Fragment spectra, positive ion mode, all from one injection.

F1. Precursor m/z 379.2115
tall (>40%): [119.086 [C9H11+]	135.081 [C9H11O+]	145.101	157.101 [C12H13+]	159.117 [C12H15+]	171.117 [C13H15+]	241.123	269.154 [C18H21O2+]	283.170 [C19H23O2+ (C2H8O4 lost)]	287.164	301.144	329.175 [C20H25O4+ (CH6O2 lost)]	347.149	361.202 [C21H29O5+ (H2O lost)]]
Interpretation: Composition C21H31O6+; not identified further. Retention 505 s.

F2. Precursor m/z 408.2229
tall (>40%): [187.097 [C9H15O4+]]
medium (10-40%): [111.044 [C6H7O2+]	115.076 [C6H11O2+]	143.070 [C7H11O3+]	155.070 [C8H11O3+]	161.081 [C7H13O4+]	225.164 [C17H21+]]
short (<10%): [83.050 [C5H7O+]	107.086 [C8H11+]	129.055 [C6H9O3+]	217.107 [C10H17O5+]	249.133	373.205	391.168]
Interpretation: Ion C18H34NO9+, likely [M+NH4]+ of C18H30O9; structure open. Retention 509 s.
Candidates for C18H30O9 [M+NH4]+, with the chance of each: COC(=O)CCCCC(=O)OCCOCCOC(=O)CCCCC(=O)OC (in silico), p=0.16; CCCC(C(=O)OC)C(=O)OCCOCCOC(=O)C(CCC)C(=O)OC, p=0.05; COC(=O)C(C(=O)OCCOCCOC(=O)C(C(=O)OC)C(C)C)C(C)C, p=0.05; something else, p=0.74

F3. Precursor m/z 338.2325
tall (>40%): [95.086 [C7H11+]	107.086 [C8H11+]	109.065 [C7H9O+]	109.102 [C8H13+]	119.086 [C9H11+]	135.117 [C10H15+]	320.223 [C19H30NO3+ (H2O lost)]	321.170	338.234 [precursor]]
medium (10-40%): [81.070 [C6H9+]	137.096 [C9H13O+]	145.101	215.179 [C16H23+]	303.159]
Interpretation: Composition C19H32NO4+; not identified further. Retention 515 s.

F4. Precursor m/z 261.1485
tall (>40%): [187.112 [C13H15O+ (C3H6O2 lost)]	261.149 [precursor]]
medium (10-40%): [159.117 [C12H15+]	201.128 [C14H17O+ (C2H4O2 lost)]]
short (<10%): [145.101	159.080 [C11H11O+]	161.096 [C11H13O+]	173.097 [C12H13O+ (C4H8O2 lost)]	173.133 [C13H17+ (C3H4O3 lost)]	183.117 [C14H15+ (C2H6O3 lost)]	201.091 [C13H13O2+ (C3H8O lost)]	215.143 [C15H19O+ (CH2O2 lost)]	229.122 [C15H17O2+ (CH4O lost)]	243.138]
Interpretation: Composition C16H21O3+; not identified further. Retention 517 s.

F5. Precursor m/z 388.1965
tall (>40%): [183.065 [C9H11O4+]	215.091 [C10H15O5+]	261.112 [C15H17O4+]]
medium (10-40%): [75.045 [C3H7O2+]	95.050 [C6H7O+]	137.060 [C8H9O2+]	155.070 [C8H11O3+]	165.055 [C9H9O3+]	187.075 [C12H11O2+]	201.091 [C13H13O2+]	229.086	289.107	321.133	339.145 [C17H23O7+ (CH7NO lost)]]
Interpretation: Ion C18H30NO8+, likely [M+NH4]+ of C18H26O8; structure open. Retention 519 s.

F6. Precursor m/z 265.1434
tall (>40%): [135.081 [C9H11O+]	137.060 [C8H9O2+]	145.101	159.117 [C12H15+]	187.112 [C13H15O+ (C2H6O3 lost)]	205.122 [C13H17O2+ (C2H4O2 lost)]	233.081	233.117	265.144 [precursor]]
medium (10-40%): [109.065 [C7H9O+]	173.096 [C12H13O+ (C3H8O3 lost)]	177.127 [C12H17O+ (C3H4O3 lost)]	219.138	247.133]
Interpretation: Composition C15H21O4+; not identified further. Retention 520 s.

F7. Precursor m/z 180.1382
tall (>40%): [180.138 [precursor]]
medium (10-40%): [124.076 [C7H10NO+ (C4H8 lost)]	137.084 [C8H11NO+•]]
short (<10%): [110.060 [C6H8NO+ (C5H10 lost)]	111.068	136.076 [C8H10NO+ (C3H8 lost)]	138.091 [C8H12NO+ (C3H6 lost)]]
Interpretation: Composition C11H18NO+; not identified further. Retention 521 s.

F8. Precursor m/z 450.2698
tall (>40%): [81.070 [C6H9+]	111.044 [C6H7O2+]	113.060 [C6H9O2+]	121.029 [C7H5O2+]	129.055 [C6H9O3+]	143.070 [C7H11O3+]	161.081 [C7H13O4+]	215.127]
medium (10-40%): [93.071 [C7H9+]	107.086 [C8H11+]	109.065 [C7H9O+]	119.086 [C9H11+]	383.188	415.210]
Interpretation: Ion C21H40NO9+, likely [M+NH4]+ of C21H36O9; structure open. Retention 527 s.

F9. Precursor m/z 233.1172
tall (>40%): [131.086 [C10H11+]	159.081 [C11H11O+ (C3H6O2 lost)]	159.117 [C12H15+ (C2H2O3 lost)]	173.096 [C12H13O+ (C2H4O2 lost)]	201.091 [C13H13O2+ (CH4O lost)]	233.118 [precursor]]
medium (10-40%): [117.070 [C9H9+]	145.101	155.086 [C12H11+ (C2H6O3 lost)]	173.132	201.127	215.107 [C14H15O2+ (H2O lost)]	215.143	219.102 [C13H15O3+ (CH2 lost)]]
Interpretation: Composition C14H17O3+; not identified further. Retention 529 s.

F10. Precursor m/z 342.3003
tall (>40%): [86.061 [C4H8NO+]	87.045 [C4H7O2+]	342.300 [precursor]]
medium (10-40%): [81.070 [C6H9+]	95.086 [C7H11+]	109.102 [C8H13+]	293.138]
short (<10%): [83.086 [C6H11+]	97.102 [C7H13+]	99.044 [C5H7O2+]	104.071 [C4H10NO2+]	123.117 [C9H15+]	215.107	247.133]
Interpretation: Ion C20H40NO3+, likely [M+H]+ of C20H39NO3; structure open. Retention 539 s.

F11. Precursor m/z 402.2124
tall (>40%): [169.086 [C9H13O3+]	197.081 [C10H13O4+]	229.107 [C11H17O5+]	275.128]
medium (10-40%): [75.045 [C3H7O2+]	141.091 [C8H13O2+]	151.075 [C9H11O2+]	243.102	303.123	335.149	353.159]
short (<10%): [109.065 [C7H9O+]	215.091	215.107 [C14H15O2+]]
Interpretation: Ion C19H32NO8+, likely [M+NH4]+ of C19H28O8; structure open. Retention 554 s.

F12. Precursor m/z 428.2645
tall (>40%): [181.122 [C11H17O2+]]
medium (10-40%): [125.060 [C7H9O2+]	163.112 [C11H15O+]]
short (<10%): [93.070 [C7H9+]	109.065 [C7H9O+]	133.101	135.081 [C9H11O+]	145.102	319.154	329.175	361.163	361.201	379.174]
Interpretation: Ion C22H38NO7+, likely [M+NH4]+ of C22H34O7; structure open. Retention 557 s.

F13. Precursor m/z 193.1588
tall (>40%): [95.086 [C7H11+ (C6H10O lost)]	105.070 [C8H9+ (C5H12O lost)]	119.086 [C9H11+ (C4H10O lost)]	133.101	175.148 [C13H19+ (H2O lost)]	193.159 [precursor]]
medium (10-40%): [81.070 [C6H9+]	91.055 [C7H7+]	93.070 [C7H9+]	107.086 [C8H11+ (C5H10O lost)]	109.102 [C8H13+ (C5H8O lost)]	135.117 [C10H15+ (C3H6O lost)]	147.117 [C11H15+ (C2H6O lost)]	149.133 [C11H17+ (C2H4O lost)]]
Interpretation: Composition C13H21O+; not identified further. Possibly formed in the source. Retention 562 s.

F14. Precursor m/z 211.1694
tall (>40%): [81.071 [C6H9+]	95.086 [C7H11+]	109.102 [C8H13+]	119.086	133.101	175.148 [C13H19+ (2 H2O lost)]]
medium (10-40%): [83.086 [C6H11+]	91.055 [C7H7+]	93.071 [C7H9+]	97.102 [C7H13+]	105.070 [C8H9+]	107.086 [C8H11+]	137.096 [C9H13O+ (C4H10O lost)]	193.159 [C13H21O+ (H2O lost)]]
Interpretation: Composition C13H23O2+; not identified further. Retention 563 s.

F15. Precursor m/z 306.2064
tall (>40%): [229.159 [C16H21O+ (C2H7NO2 lost)]]
medium (10-40%): [84.081 [C5H10N+]	95.050 [C6H7O+]	105.070 [C8H9+]	107.086 [C8H11+]	119.086 [C9H11+]	126.092 [C7H12NO+]	133.101	156.102 [C8H14NO2+]	161.096 [C11H13O+]	187.112 [C13H15O+]	211.148 [C16H19+ (C2H9NO3 lost)]	289.180 [C18H25O3+ (NH3 lost)]	306.208 [precursor]]
Interpretation: Composition C18H28NO3+; not identified further. Retention 569 s.

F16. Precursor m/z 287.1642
tall (>40%): [229.123 [C15H17O2+ (C3H6O lost)]	287.165 [precursor]]
medium (10-40%): [119.086 [C9H11+]	121.065 [C8H9O+]	121.102 [C9H13+]	133.101	145.102	149.096 [C10H13O+]	157.101 [C12H13+]	159.117 [C12H15+]	187.112 [C13H15O+]	205.123 [C13H17O2+ (C5H6O lost)]	227.143 [C16H19O+ (C2H4O2 lost)]	269.154 [C18H21O2+ (H2O lost)]]
Interpretation: Composition C18H23O3+; not identified further. Retention 569 s.

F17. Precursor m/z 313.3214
tall (>40%): [142.159 [C9H20N+]	172.170 [C10H22NO+]	313.322 [precursor]]
short (<10%): [95.086 [C7H11+]	105.070 [C8H9+]	107.086 [C8H11+]	109.102 [C8H13+]	119.086 [C9H11+]	121.102 [C9H13+]	133.101	135.081	143.086	157.101	295.169]
Interpretation: Ion C19H41N2O+, likely [M+H]+ of C19H40N2O; structure open. Likely class: Carboxylic acids and derivatives. Retention 575 s.

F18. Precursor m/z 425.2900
tall (>40%): [109.102 [C8H13+]]
medium (10-40%): [81.070 [C6H9+]	83.050 [C5H7O+]	93.070 [C7H9+]	95.050 [C6H7O+]	95.086 [C7H11+]	107.086 [C8H11+]	109.065 [C7H9O+]	121.101 [C9H13+]	123.117 [C9H15+]	155.070 [C8H11O3+]	159.117 [C12H15+]	193.159 [C13H21O+]]
short (<10%): [151.112 [C10H15O+]]
Interpretation: Ion C24H41O6+, likely [M+H]+ of C24H40O6; structure open. Retention 578 s.

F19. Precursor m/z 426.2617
tall (>40%): [285.243]
medium (10-40%): [81.071 [C6H9+]	95.050 [C6H7O+]	95.086 [C7H11+]	105.070 [C8H9+]	107.086 [C8H11+]	109.102 [C8H13+]	119.086 [C9H11+]	145.101	187.112 [C13H15O+]	299.164	345.170	359.186	377.198]
Interpretation: Lipid: LPE 14:0 (C19H40NO7P, [M+H]+). Retention 580 s.

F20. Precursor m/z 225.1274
tall (>40%): [192.093 [C15H12+•]	207.117 [C16H15+ (H2O lost)]	225.128 [precursor]]
medium (10-40%): [169.101 [C13H13+ (C3H4O lost)]	195.117 [C15H15+ (CH2O lost)]	197.133 [C15H17+ (CO lost)]	210.104 [C15H14O+•]]
short (<10%): [133.101	147.117]
Interpretation: Composition C16H17O+; not identified further. Retention 582 s.

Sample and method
Source given for the study: environmental samples
MS platform: Q Exactive
Extract: solid-phase extraction, PPL cartridge
Setting: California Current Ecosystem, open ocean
Material: seawater dissolved organic matter
Dataset: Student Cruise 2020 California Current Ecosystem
Keywords: DOM, Ocean, CCE
